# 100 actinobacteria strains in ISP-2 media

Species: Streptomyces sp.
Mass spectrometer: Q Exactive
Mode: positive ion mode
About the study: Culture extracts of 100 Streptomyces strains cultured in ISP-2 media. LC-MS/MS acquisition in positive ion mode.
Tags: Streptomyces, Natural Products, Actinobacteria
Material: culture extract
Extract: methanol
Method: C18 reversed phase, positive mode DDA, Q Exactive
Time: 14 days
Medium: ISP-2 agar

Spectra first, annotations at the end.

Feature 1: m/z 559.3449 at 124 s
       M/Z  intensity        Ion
  100.0395        1.8
  100.0758        6.7
  102.0916        2.0
  119.1180        2.2
  129.1025        1.3
  144.1021        1.9
  154.0866        1.7
  165.1026        2.2
  183.1132        1.9
  199.1079       56.9
  200.1114        2.8
  201.1235       31.1
  202.1270        1.6
  241.1185       55.9 C11H17N2O4+
  242.1221        3.6
  243.1342       48.9 C11H19N2O4+
  244.1381        3.6
  317.2187      100.0 C14H29N4O4+
  318.2221        9.2
  319.2343       17.1 C14H31N4O4+
  320.2380        1.5
  359.2293        5.2 C16H31N4O5+
  361.2448        1.1 C16H33N4O5+
  399.2242        5.8 C18H31N4O6+
  401.2411        1.3
  441.2349       10.9 C20H33N4O7+
  442.2392        1.5
  559.3456       57.3 C25H47N6O8+ precursor
Feature 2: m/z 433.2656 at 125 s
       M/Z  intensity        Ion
  100.0394        2.5
  102.0915        5.5 C5H12NO+
  115.0391       27.7  C5H7O3+
  116.0707        5.1 C5H10NO2+
  119.1180        3.1
  129.1025        3.2
  138.0915        1.8
  154.0864        3.0
  165.1025       11.2 C9H13N2O+
  183.1131        6.9 C9H15N2O2+
  184.0970        1.6
  199.1078        2.0
  201.1235       57.6
  202.1268        3.7
  215.1028        2.1
  216.1234        4.2 C10H18NO4+
  227.1028        1.3
  233.1500        2.7
  283.1290       14.9
  284.1329        1.6
  315.1554      100.0 C14H23N2O6+
  316.1590        9.7
  416.2140        2.7
  433.2663       45.7 C19H37N4O7+ precursor
Feature 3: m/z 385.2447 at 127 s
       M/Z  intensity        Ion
  100.0394       12.8 C4H6NO2+
  100.0758        3.2 C5H10NO+
  102.0915        7.7 C5H12NO+
  116.0708        1.8
  119.1181        3.6 C5H15N2O+
  129.1023        1.5
  137.1076        1.3
  138.0916        1.2
  154.0866        5.5 C8H12NO2+
  165.1027        4.6 C9H13N2O+
  166.0863        1.5
  167.1181        7.9 C9H15N2O+
  168.1022       36.0 C9H14NO2+
  169.1056        1.9
  182.0814        1.7
  183.1131       18.9 C9H15N2O2+
  184.1164        1.3
  185.1288       31.0 C9H17N2O2+
  186.1128        6.4 C9H16NO3+
  186.1319        1.8
  200.0919        4.0 C9H14NO4+
  201.1236       30.4
  202.1275        2.6
  203.1391        1.6
  215.1394        4.2 C10H19N2O3+
  242.1500        1.4
  266.1500        4.0 C13H20N3O3+
  267.1343       74.0 C13H19N2O4+
  268.1377        6.6
  282.1453        4.7 C13H20N3O4+
  283.1296        1.8
  285.1449        7.7 C13H21N2O5+
  285.2291        4.9 C14H29N4O2+
  328.1953        1.5
  367.2342        8.2 C18H31N4O4+ (H2O lost)
  385.2451      100.0 C18H33N4O5+ precursor
Feature 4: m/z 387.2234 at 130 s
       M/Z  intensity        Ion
  100.0395        9.4 C4H6NO2+
  100.0758        2.7
  102.0550        2.6
  102.0915        9.7 C5H12NO+
  112.0395        2.7
  116.0709        7.1 C5H10NO2+
  123.0916        4.2 C7H11N2+
  128.1073        3.2
  129.1025        7.2 C6H13N2O+
  130.0501        2.8
  130.0863        3.7
  133.0860        5.9 C6H13O3+
  138.0915        3.0
  140.0708        8.4 C7H10NO2+
  147.1125        2.5
  151.0867        3.9
  154.0865       19.5 C8H12NO2+
  165.1024        9.2 C9H13N2O+
  167.1178        2.5
  168.1020        4.7 C9H14NO2+
  169.0974       13.3 C8H13N2O2+
  183.1132       10.5 C9H15N2O2+
  184.0973        2.9
  185.1287        4.3 C9H17N2O2+
  187.1080      100.0 C8H15N2O3+
  188.1111        4.5
  200.0920        3.1
  201.1236       76.4
  202.1269        4.4
  269.1135        4.5 C12H17N2O5+
  269.1861        2.8
  282.1449        5.5 C13H20N3O4+
  283.1288        9.9 C13H19N2O5+
  301.1394        2.9
  370.1762        3.8
  387.2235       28.4 C17H31N4O6+ precursor
Feature 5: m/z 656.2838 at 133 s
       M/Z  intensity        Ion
  215.0478        2.5 C9H4FN6+
  217.0638        1.5 C9H6FN6+
  255.0793        1.5 C12H8FN6+
  270.0660        1.8
  281.0585        1.2 C13H6FN6O+
  296.0691        1.2
  297.0534        1.7 C13H6FN6O2+
  298.0853        1.8 C13H9FN7O+
  299.0691        3.5 C13H8FN6O2+
  310.0851        1.5 C14H9FN7O+
  314.0562        1.4
  315.0640        4.2 C13H8FN6O3+
  332.0669        1.6
  362.1162        1.2 C18H13FN7O+
  364.1317        1.8
  366.1480        2.0
  379.1426        4.3
  397.1293        3.8
  397.1536        8.8
  412.1405        1.6
  414.1563       27.3
  415.1597        2.6
  468.1669        4.5
  480.1668        2.9
  481.1732        1.3
  496.1618       19.7 C24H23FN5O6+
  497.1654        2.9
  498.1773        2.2 C24H25FN5O6+
  514.1721        2.2 C24H25FN5O7+
  538.2267        1.4
  579.2348        1.4 C29H32FN6O6+ (C2H7NO2 lost)
  596.2619        2.3 C29H35FN7O6+ (C2H4O2 lost)
  620.2646        2.2 C31H35FN7O6+ (2 H2O lost)
  638.2728       10.3 C31H37FN7O7+ (H2O lost)
  639.2761        1.5
  656.2830      100.0 C31H39FN7O8+ precursor
Feature 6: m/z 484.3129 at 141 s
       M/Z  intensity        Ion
  100.0393        2.7 C4H6NO2+
  100.0757        1.4
  102.0914        2.3 C5H12NO+
  103.1229        1.1
  154.0862        2.6 C8H12NO2+
  165.1024        3.9 C9H13N2O+
  166.0864       37.6 C9H12NO2+
  167.0898        1.7
  167.1182        1.5
  168.1021        5.0 C9H14NO2+
  168.1383        1.4
  182.0813        2.0 C9H12NO3+
  183.1130       11.4 C9H15N2O2+
  185.1286       12.7 C9H17N2O2+
  185.1651        3.5 C10H21N2O+
  201.1235       33.7
  202.1271        2.2
  211.1444        1.2
  266.1866        5.3 C14H24N3O2+
  267.1705       13.1 C14H23N2O3+
  283.1291        3.8 C13H19N2O5+
  284.1971       32.9 C14H26N3O3+
  285.1812       22.7 C14H25N2O4+
  286.1850        1.6
  302.2078        3.5 C14H28N3O4+
  366.2027       29.6 C18H28N3O5+
  367.2057        3.9
  369.2501        2.1 C18H33N4O4+
  384.2135        2.9 C18H30N3O6+
  384.2972        6.7 C19H38N5O3+
  385.2809       11.9 C19H37N4O4+ (C4H5NO2 lost)
  401.2398       15.4 C18H33N4O6+ (C5H9N lost)
  402.2432        2.2
  466.3030        8.9 C23H40N5O5+ (H2O lost)
  467.3097        1.5
  484.3135      100.0 C23H42N5O6+ precursor
Feature 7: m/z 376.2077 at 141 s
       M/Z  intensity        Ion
  100.0394        1.8
  102.0914        7.2 C5H12NO+
  116.0707        1.5
  138.0915        1.1
  144.1020       12.7 C7H14NO2+
  154.0864        2.8
  165.1024        6.0 C9H13N2O+
  183.1130        1.7
  201.1234       80.3
  202.1270        3.8
  216.0868        3.9
  243.1341      100.0 C11H19N2O4+
  244.1376        6.1
Feature 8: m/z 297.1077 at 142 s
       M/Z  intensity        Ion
  102.0551        3.9
  120.0655        1.2
  136.0394       38.3 C7H6NO2+
  137.0426        1.5
  154.0500        9.1 C7H8NO3+
  160.0394        9.2 C9H6NO2+
  164.0707       14.3 C9H10NO2+
  178.0500      100.0 C9H8NO3+
  179.0533        5.3
  196.0605       17.9 C9H10NO4+
  197.0638        1.1
  209.0919        1.1
  233.0923        1.1
  237.0872        4.6 C11H13N2O4+ (C2H4O2 lost)
  255.0978        2.3
  261.0872        6.5 C13H13N2O4+ (2 H2O lost)
  279.0977       11.0 C13H15N2O5+ (H2O lost)
  280.0818        5.1 C13H14NO6+ (NH3 lost)
  297.1083        1.0 C13H17N2O6+ precursor

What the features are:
1 (559.3449): C25H46N6O8, [M+H]+: CC(=O)N(O)CCCCCNC(=O)CCC(=O)N(O)CCCCCNC(=O)CCC(=O)NCCCCNC=O or an isomer (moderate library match).
2 (433.2656): C19H37N4O7+; most likely C19H36N4O7 as [M+H]+. No structure assigned. Class: Fatty Acyls.
Candidates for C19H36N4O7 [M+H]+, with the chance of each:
- COC(=O)CCC(=O)N(O)CCCCCNC(=O)CCC(=O)N(O)CCCCCN, p=30%
- something else, p=70%
3 (385.2447): The ion is C18H33N4O5+. Confidence 0.98.
4 (387.2234): The ion is C17H31N4O6+. Possibly formed in the source.
5 (656.2838): C31H39FN7O8+ fits the precursor and fragments; [M+H]+ of C31H38FN7O8. Structure not assigned.
6 (484.3129): C23H42N5O6+; most likely C23H41N5O6 as [M+H]+. No structure assigned.
Candidates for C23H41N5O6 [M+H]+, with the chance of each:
- O=C1CCCCNC(=O)CCC(=O)N(O)CCCCCNC(=O)CCC(=O)NCCCCCN1 (in silico), p=13%
- O=C1CCCCNC(=O)CCC(=O)NCCCCCN(O)C(=O)CCC(=O)NCCCCCN1 (in silico), p=5%
- something else, p=82%
7 (376.2077): C16H30N3O7+; most likely C16H29N3O7 as [M+H]+. No structure assigned.
Candidates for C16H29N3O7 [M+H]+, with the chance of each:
- CC(=O)N(O)CCCCCNC(=O)CCC(=O)N(O)CCCCC(=O)O (in silico), p=22%
- something else, p=78%
8 (297.1077): C13H17N2O6+; most likely C13H16N2O6 as [M+H]+. No structure assigned. Class: Benzene and substituted derivatives. Confidence 0.98.
Candidates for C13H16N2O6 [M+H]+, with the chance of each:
- CC(=O)Nc1cccc(C(=O)NC(C(=O)O)C(C)O)c1O (in silico), p=12%
- something else, p=88%
